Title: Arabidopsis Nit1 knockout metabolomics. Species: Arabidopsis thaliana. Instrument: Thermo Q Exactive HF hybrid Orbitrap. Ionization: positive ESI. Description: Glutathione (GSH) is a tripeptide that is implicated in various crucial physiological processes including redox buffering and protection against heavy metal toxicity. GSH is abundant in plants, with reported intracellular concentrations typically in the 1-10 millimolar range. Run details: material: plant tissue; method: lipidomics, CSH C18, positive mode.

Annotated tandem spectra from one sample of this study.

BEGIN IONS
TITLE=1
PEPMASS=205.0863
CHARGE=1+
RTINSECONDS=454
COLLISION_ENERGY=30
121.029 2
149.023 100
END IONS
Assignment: Ion formula C12H13O3+; adduct and structure open. Possibly formed in the source.
Peaks: 149.023 = C8H5O3+

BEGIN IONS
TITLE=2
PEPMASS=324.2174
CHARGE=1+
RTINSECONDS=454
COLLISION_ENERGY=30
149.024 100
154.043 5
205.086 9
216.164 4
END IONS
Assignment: Ion formula C18H30NO4+; adduct and structure open.
Peaks: 149.024 = C8H5O3+
Structure candidates for C18H26O4 [M+NH4]+, most likely first: Dipentyl phthalate, CCCCCOC(=O)c1ccccc1C(=O)OCCCCC: 10%; other: 90%

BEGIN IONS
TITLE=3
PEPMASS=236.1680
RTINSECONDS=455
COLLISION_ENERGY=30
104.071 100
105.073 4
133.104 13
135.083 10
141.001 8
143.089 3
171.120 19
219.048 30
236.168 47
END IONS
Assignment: No annotation.

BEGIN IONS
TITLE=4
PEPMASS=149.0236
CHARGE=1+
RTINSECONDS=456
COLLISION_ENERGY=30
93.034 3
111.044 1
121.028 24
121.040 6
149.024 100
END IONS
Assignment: Ion formula C8H5O3+; adduct and structure open.
Peaks: 149.024 = C8H5O3+ (precursor); 121.028 = C7H5O2+; 93.034 = C6H5O+

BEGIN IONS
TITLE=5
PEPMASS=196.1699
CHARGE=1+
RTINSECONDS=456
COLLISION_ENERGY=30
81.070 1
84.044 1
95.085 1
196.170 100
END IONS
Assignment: Ion formula C12H22NO+; adduct and structure open.
Peaks: 196.170 = C12H22NO+ (precursor); 95.085 = C7H11+; 84.044 = C4H6NO+; 81.070 = C6H9+

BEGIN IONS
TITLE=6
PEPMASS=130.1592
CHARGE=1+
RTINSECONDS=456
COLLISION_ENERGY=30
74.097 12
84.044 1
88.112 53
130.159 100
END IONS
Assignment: Ion formula C8H20N+; adduct and structure open. Likely class: Organonitrogen compounds.
Peaks: 130.159 = C8H20N+ (precursor); 88.112 = C5H14N+; 74.097 = C4H12N+

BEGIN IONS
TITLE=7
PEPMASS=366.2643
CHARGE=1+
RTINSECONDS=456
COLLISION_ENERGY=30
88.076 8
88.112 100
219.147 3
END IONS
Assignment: Ion formula probably C21H36NO4+.
Peaks: 88.112 = C5H14N+; 88.076 = C4H10NO+

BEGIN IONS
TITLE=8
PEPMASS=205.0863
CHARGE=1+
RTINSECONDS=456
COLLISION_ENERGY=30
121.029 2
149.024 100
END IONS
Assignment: Ion formula C12H13O3+; adduct and structure open. Possibly formed in the source.
Peaks: 149.024 = C8H5O3+

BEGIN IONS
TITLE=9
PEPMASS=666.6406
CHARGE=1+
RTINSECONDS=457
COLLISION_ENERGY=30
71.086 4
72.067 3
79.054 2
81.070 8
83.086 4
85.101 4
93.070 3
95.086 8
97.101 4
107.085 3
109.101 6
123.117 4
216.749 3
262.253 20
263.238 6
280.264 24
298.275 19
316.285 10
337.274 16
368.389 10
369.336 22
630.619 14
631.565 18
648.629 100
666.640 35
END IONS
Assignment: Ion formula C42H84NO4+; adduct and structure open.
Peaks: 666.640 = C42H84NO4+ (precursor); 648.629 = C42H82NO3+; 630.619 = C42H80NO2+; 369.336 = C23H45O3+; 368.389 = C24H50NO+; 337.274 = C21H37O3+; 316.285 = C18H38NO3+; 298.275 = C18H36NO2+; 280.264 = C18H34NO+; 262.253 = C18H32N+; 109.101 = C8H13+; 97.101 = C7H13+; 95.086 = C7H11+; 85.101 = C6H13+; 83.086 = C6H11+; 81.070 = C6H9+

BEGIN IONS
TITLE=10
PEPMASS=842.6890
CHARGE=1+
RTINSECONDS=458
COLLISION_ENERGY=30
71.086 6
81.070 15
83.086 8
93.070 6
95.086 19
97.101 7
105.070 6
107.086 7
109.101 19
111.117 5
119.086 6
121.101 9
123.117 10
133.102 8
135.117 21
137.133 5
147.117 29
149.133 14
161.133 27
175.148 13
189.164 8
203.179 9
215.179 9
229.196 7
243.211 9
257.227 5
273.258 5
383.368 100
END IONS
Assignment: Likely formula C52H88O7 ([M+NH4]+, ion C52H92NO7+). Likely class: Steroids and steroid derivatives.
Peaks: 383.368 = C28H47+; 273.258 = C20H33+; 257.227 = C19H29+; 243.211 = C18H27+; 229.196 = C17H25+; 215.179 = C16H23+; 203.179 = C15H23+; 189.164 = C14H21+; 175.148 = C13H19+; 161.133 = C12H17+; 149.133 = C11H17+; 147.117 = C11H15+; 137.133 = C10H17+; 135.117 = C10H15+; 133.102 = C10H13+; 123.117 = C9H15+; 121.101 = C9H13+; 119.086 = C9H11+; 111.117 = C8H15+; 109.101 = C8H13+; 107.086 = C8H11+; 105.070 = C8H9+; 97.101 = C7H13+; 95.086 = C7H11+; 93.070 = C7H9+; 83.086 = C6H11+; 81.070 = C6H9+; 71.086 = C5H11+
Structure candidates for C52H88O7 [M+NH4]+, most likely first: CCC=CCC=CCC=CCCCCCCCC(=O)OCC1OC(OC2CCC3(C)C(CCC4C3CCC3(C)C(C(C)CCC(C)C(C)C)CCC43)C2)C(O)C(O)C1O (in silico): 10%; CCCCC=CCC=CCCCCCCCC(=O)OCC1OC(OC2CCC3(C)C(=CCC4C3CCC3(C)C(C(C)CCC(CC)C(C)C)CCC43)C2)C(O)C(O)C1O: 9%; CCCCCCC=CCC=CCCCCCCCC(=O)OCC1OC(OC2CCC3(C)C(=CCC4C3CCC3(C)C(C(C)CCCC(C)C)CCC43)C2)C(O)C(O)C1O: 6%; other: 75%

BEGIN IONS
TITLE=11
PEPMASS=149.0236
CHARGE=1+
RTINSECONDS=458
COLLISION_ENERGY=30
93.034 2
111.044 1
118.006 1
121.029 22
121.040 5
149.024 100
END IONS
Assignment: Ion formula C8H5O3+; adduct and structure open.
Peaks: 149.024 = C8H5O3+ (precursor); 121.029 = C7H5O2+; 93.034 = C6H5O+

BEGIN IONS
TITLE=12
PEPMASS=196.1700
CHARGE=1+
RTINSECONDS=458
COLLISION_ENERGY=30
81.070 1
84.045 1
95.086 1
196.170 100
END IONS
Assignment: Ion formula C12H22NO+; adduct and structure open.
Peaks: 196.170 = C12H22NO+ (precursor); 95.086 = C7H11+; 84.045 = C4H6NO+; 81.070 = C6H9+

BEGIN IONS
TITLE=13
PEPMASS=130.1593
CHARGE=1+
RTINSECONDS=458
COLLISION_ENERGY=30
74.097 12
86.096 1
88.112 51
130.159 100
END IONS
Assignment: Ion formula C8H20N+; adduct and structure open.
Peaks: 130.159 = C8H20N+ (precursor); 88.112 = C5H14N+; 74.097 = C4H12N+

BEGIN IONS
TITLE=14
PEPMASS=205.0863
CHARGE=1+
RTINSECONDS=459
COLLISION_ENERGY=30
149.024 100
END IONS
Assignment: Ion formula C12H13O3+; adduct and structure open. Possibly formed in the source.
Peaks: 149.024 = C8H5O3+

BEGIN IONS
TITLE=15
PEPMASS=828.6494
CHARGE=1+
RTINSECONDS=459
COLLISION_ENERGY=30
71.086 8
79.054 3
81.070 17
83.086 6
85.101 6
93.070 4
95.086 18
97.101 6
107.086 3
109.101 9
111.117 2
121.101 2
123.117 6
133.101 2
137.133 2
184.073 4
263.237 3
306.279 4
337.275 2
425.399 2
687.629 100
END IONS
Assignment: phosphatidylethanolamine; PE 42:2; C47H90NO8P; [M+H]+.
Peaks: 687.629 = C45H83O4+; 306.279 = C20H36NO+; 123.117 = C9H15+; 109.101 = C8H13+; 97.101 = C7H13+; 95.086 = C7H11+; 93.070 = C7H9+; 85.101 = C6H13+; 83.086 = C6H11+; 81.070 = C6H9+; 71.086 = C5H11+

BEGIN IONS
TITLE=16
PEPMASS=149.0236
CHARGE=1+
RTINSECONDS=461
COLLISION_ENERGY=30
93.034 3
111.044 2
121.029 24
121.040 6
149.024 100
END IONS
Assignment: Ion formula C8H5O3+; adduct and structure open.
Peaks: 149.024 = C8H5O3+ (precursor); 121.029 = C7H5O2+; 93.034 = C6H5O+

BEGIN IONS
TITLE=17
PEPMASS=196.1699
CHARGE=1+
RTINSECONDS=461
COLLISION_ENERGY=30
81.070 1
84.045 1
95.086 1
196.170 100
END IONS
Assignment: Ion formula C12H22NO+; adduct and structure open.
Peaks: 196.170 = C12H22NO+ (precursor); 95.086 = C7H11+; 84.045 = C4H6NO+; 81.070 = C6H9+

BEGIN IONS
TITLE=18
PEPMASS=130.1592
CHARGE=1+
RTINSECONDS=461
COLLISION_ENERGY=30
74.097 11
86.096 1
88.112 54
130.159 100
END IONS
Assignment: Ion formula C8H20N+; adduct and structure open.
Peaks: 130.159 = C8H20N+ (precursor); 88.112 = C5H14N+; 74.097 = C4H12N+

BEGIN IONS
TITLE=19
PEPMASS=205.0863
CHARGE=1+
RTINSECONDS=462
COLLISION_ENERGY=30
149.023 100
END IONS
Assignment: Ion formula C12H13O3+; adduct and structure open.
Peaks: 149.023 = C8H5O3+

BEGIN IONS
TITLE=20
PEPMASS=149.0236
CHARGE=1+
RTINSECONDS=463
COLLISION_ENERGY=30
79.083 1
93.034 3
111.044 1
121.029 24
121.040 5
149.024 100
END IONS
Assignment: Ion formula C8H5O3+; adduct and structure open.
Peaks: 149.024 = C8H5O3+ (precursor); 121.029 = C7H5O2+; 93.034 = C6H5O+

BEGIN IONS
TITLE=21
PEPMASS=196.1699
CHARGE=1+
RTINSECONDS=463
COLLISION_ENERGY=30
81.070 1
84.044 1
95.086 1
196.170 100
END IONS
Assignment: Ion formula C12H22NO+; adduct and structure open.
Peaks: 196.170 = C12H22NO+ (precursor); 95.086 = C7H11+; 84.044 = C4H6NO+; 81.070 = C6H9+

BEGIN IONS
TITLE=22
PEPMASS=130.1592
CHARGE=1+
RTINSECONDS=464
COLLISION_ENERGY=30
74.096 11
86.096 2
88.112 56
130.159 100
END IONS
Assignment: Ion formula C8H20N+; adduct and structure open.
Peaks: 130.159 = C8H20N+ (precursor); 88.112 = C5H14N+; 74.096 = C4H12N+
